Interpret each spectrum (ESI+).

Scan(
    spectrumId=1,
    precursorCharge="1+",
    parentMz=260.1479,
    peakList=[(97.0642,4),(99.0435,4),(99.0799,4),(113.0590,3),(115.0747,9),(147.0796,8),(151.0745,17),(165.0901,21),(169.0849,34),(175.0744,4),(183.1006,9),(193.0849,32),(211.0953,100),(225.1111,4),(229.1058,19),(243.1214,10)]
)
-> The ion is C12H22NO5+. It comes off at 282 s.
Assigned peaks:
m/z 243.1214 C12H19O5+ (NH3 lost)
m/z 229.1058 C11H17O5+ (CH5N lost)
m/z 225.1111 C12H17O4+ (H2O + NH3 lost)
m/z 211.0953 C11H15O4+ (CH7NO lost)
m/z 193.0849 C11H13O3+ (CH9NO2 lost)
m/z 183.1006 C10H15O3+ (C2H7NO2 lost)
m/z 169.0849 C9H13O3+ (C3H9NO2 lost)
m/z 165.0901 C10H13O2+ (C2H9NO3 lost)
m/z 151.0745 C9H11O2+
m/z 147.0796 C10H11O+
m/z 115.0747 C6H11O2+
m/z 99.0435 C5H7O2+

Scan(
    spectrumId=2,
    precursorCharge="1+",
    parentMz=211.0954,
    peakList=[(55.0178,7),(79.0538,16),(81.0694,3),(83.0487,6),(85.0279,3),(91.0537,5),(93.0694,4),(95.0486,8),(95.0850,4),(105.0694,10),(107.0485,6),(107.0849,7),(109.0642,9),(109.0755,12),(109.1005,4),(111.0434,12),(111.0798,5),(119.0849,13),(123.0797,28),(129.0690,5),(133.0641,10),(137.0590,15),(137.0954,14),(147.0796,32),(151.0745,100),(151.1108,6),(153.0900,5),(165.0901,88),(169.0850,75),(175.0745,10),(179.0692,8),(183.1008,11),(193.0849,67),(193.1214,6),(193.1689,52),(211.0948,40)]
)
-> The ion is C11H15O4+. It comes off at 283 s.
Assigned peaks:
m/z 211.0948 precursor
m/z 193.0849 C11H13O3+ (H2O lost)
m/z 183.1008 C10H15O3+ (CO lost)
m/z 179.0692 C10H11O3+ (CH4O lost)
m/z 175.0745 C11H11O2+ (2 H2O lost)
m/z 169.0850 C9H13O3+ (C2H2O lost)
m/z 165.0901 C10H13O2+ (CH2O2 lost)
m/z 153.0900 C9H13O2+ (C2H2O2 lost)
m/z 151.0745 C9H11O2+ (C2H4O2 lost)
m/z 147.0796 C10H11O+ (CH2O2 + H2O lost)
m/z 137.0954 C9H13O+ (C2H2O3 lost)
m/z 137.0590 C8H9O2+ (C3H6O2 lost)
m/z 133.0641 C9H9O+ (C2H6O3 lost)
m/z 129.0690 C10H9+ (CH6O4 lost)
m/z 123.0797 C8H11O+ (C3H4O3 lost)
m/z 119.0849 C9H11+ (C2H4O4 lost)
m/z 111.0798 C7H11O+
m/z 111.0434 C6H7O2+
m/z 109.1005 C8H13+
m/z 109.0642 C7H9O+
m/z 107.0849 C8H11+
m/z 107.0485 C7H7O+
m/z 105.0694 C8H9+
m/z 95.0850 C7H11+
m/z 95.0486 C6H7O+
m/z 91.0537 C7H7+
m/z 83.0487 C5H7O+
m/z 79.0538 C6H7+
m/z 55.0178 C3H3O+

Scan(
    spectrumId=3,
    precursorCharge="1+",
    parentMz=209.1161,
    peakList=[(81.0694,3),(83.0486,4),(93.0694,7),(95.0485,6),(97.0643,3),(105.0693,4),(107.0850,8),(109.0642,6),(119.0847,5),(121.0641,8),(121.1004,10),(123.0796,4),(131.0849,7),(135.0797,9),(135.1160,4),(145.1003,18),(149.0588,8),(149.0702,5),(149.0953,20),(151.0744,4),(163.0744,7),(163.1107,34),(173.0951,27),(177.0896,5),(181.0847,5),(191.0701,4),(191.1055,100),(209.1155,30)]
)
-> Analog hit: 5-(6-Methyl-6-hydroxyheptyl)furan-2(5H)-one | CC(C)(O)CCCCCC1C=CC(=O)O1 | [M+H-H2O]+ | delta +13.9793 | +O -H2. Ion formula C12H17O3+. The scaffold is a hypothesis. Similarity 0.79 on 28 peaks. It comes off at 283 s.
Assigned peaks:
m/z 209.1155 precursor
m/z 191.1055 C12H15O2+ (H2O lost)
m/z 173.0951 C12H13O+ (2 H2O lost)
m/z 163.1107 C11H15O+ (CH2O2 lost)
m/z 163.0744 C10H11O2+ (C2H6O lost)
m/z 149.0953 C10H13O+ (C2H4O2 lost)
m/z 149.0588 C9H9O2+ (C3H8O lost)
m/z 135.1160 C10H15+ (C2H2O3 lost)
m/z 135.0797 C9H11O+ (C3H6O2 lost)
m/z 131.0849 C10H11+ (C2H6O3 lost)
m/z 123.0796 C8H11O+ (C4H6O2 lost)
m/z 121.0641 C8H9O+ (C4H8O2 lost)
m/z 119.0847 C9H11+ (C3H6O3 lost)
m/z 109.0642 C7H9O+
m/z 107.0850 C8H11+
m/z 105.0693 C8H9+
m/z 97.0643 C6H9O+
m/z 95.0485 C6H7O+
m/z 93.0694 C7H9+
m/z 83.0486 C5H7O+
m/z 81.0694 C6H9+

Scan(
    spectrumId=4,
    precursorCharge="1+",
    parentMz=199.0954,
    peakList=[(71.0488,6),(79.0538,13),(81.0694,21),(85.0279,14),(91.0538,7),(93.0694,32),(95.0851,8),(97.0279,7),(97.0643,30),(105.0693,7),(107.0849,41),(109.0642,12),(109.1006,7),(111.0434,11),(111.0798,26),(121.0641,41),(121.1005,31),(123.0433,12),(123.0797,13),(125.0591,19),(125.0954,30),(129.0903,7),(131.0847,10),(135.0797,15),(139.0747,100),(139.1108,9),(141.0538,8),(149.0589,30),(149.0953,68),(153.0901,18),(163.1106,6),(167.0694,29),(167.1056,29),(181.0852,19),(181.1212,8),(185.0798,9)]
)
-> The ion is C10H15O4+. It comes off at 281 s.
Assigned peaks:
m/z 185.0798 C9H13O4+ (CH2 lost)
m/z 181.0852 C10H13O3+ (H2O lost)
m/z 167.0694 C9H11O3+ (CH4O lost)
m/z 153.0901 C9H13O2+ (CH2O2 lost)
m/z 149.0589 C9H9O2+ (CH6O2 lost)
m/z 141.0538 C7H9O3+ (C3H6O lost)
m/z 139.0747 C8H11O2+ (C2H4O2 lost)
m/z 135.0797 C9H11O+ (CH2O2 + H2O lost)
m/z 129.0903 C7H13O2+ (C3H2O2 lost)
m/z 125.0954 C8H13O+ (C2H2O3 lost)
m/z 125.0591 C7H9O2+ (C3H6O2 lost)
m/z 123.0797 C8H11O+ (C2H4O3 lost)
m/z 123.0433 C7H7O2+ (C3H8O2 lost)
m/z 121.0641 C8H9O+ (C2H6O3 lost)
m/z 111.0798 C7H11O+ (C3H4O3 lost)
m/z 111.0434 C6H7O2+ (C4H8O2 lost)
m/z 109.1006 C8H13+ (C2H2O4 lost)
m/z 109.0642 C7H9O+ (C3H6O3 lost)
m/z 107.0849 C8H11+ (C2H4O4 lost)
m/z 105.0693 C8H9+ (C2H6O4 lost)
m/z 97.0643 C6H9O+
m/z 97.0279 C5H5O2+
m/z 95.0851 C7H11+
m/z 93.0694 C7H9+
m/z 91.0538 C7H7+
m/z 85.0279 C4H5O2+
m/z 81.0694 C6H9+
m/z 79.0538 C6H7+
m/z 71.0488 C4H7O+

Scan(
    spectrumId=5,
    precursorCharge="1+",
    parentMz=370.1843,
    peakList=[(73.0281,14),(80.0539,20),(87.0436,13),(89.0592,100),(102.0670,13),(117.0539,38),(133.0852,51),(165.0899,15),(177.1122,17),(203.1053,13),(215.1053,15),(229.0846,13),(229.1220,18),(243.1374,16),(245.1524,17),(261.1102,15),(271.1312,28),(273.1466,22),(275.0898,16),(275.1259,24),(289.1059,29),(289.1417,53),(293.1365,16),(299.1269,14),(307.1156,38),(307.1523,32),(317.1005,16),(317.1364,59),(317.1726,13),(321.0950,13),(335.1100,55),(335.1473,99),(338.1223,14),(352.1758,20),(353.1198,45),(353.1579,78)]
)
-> The ion is C18H28NO7+. It comes off at 282 s.
Assigned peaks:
m/z 353.1579 C18H25O7+ (NH3 lost)
m/z 335.1473 C18H23O6+ (H2O + NH3 lost)
m/z 317.1364 C18H21O5+ (2 H2O + NH3 lost)
m/z 307.1523 C17H23O5+ (CH5NO2 lost)
m/z 307.1156 C16H19O6+ (C2H9NO lost)
m/z 299.1269 C18H19O4+ (H9NO3 lost)
m/z 293.1365 C16H21O5+ (C2H7NO2 lost)
m/z 289.1417 C17H21O4+ (CH7NO3 lost)
m/z 289.1059 C16H17O5+ (C2H11NO2 lost)
m/z 275.1259 C16H19O4+ (C2H9NO3 lost)
m/z 275.0898 C15H15O5+ (C3H13NO2 lost)
m/z 273.1466 C17H21O3+ (CH7NO4 lost)
m/z 271.1312 C17H19O3+ (CH9NO4 lost)
m/z 261.1102 C15H17O4+
m/z 245.1524 C16H21O2+
m/z 243.1374 C16H19O2+
m/z 229.1220 C15H17O2+
m/z 203.1053 C13H15O2+
m/z 165.0899 C10H13O2+
m/z 133.0852 C6H13O3+
m/z 117.0539 C5H9O3+
m/z 89.0592 C4H9O2+
m/z 87.0436 C4H7O2+
m/z 73.0281 C3H5O2+

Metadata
Source given for the study: environmental samples
Material: algae extract 45% in marine DOM
Method: laboratory 30
Extract: PPL solid-phase extraction
Title: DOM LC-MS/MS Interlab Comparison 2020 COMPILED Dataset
